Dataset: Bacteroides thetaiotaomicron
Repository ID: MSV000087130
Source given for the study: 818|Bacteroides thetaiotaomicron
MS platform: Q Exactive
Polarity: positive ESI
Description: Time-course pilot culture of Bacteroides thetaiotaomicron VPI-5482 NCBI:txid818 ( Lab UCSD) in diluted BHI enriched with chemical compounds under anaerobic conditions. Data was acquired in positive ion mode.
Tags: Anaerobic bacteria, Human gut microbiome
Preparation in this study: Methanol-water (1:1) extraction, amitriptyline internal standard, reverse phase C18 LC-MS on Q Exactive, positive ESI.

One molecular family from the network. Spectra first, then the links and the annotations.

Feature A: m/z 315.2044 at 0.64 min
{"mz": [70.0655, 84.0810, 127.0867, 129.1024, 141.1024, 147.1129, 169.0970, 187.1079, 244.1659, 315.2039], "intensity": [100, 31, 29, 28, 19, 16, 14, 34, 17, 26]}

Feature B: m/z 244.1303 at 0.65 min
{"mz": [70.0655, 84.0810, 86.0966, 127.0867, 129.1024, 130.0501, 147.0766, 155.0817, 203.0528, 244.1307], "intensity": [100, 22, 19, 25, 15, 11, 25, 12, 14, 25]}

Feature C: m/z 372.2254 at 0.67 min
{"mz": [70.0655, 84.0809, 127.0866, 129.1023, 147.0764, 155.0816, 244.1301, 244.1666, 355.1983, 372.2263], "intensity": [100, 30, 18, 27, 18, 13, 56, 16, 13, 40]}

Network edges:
C vs A: delta m/z 57.0210, +C2H3NO
A vs B: delta m/z 71.0741, +C4H9N

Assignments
A: C14H26N4O4, [M+H]+: alanylprolyllysine or an isomer (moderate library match). CC(N)C(=O)N1CCCC1C(=O)NC(CCCCN)C(=O)O
C: Tentative composition C16H30N5O5+.
B: Ion C10H18N3O4+, likely [M+H]+ of C10H17N3O4; structure open.
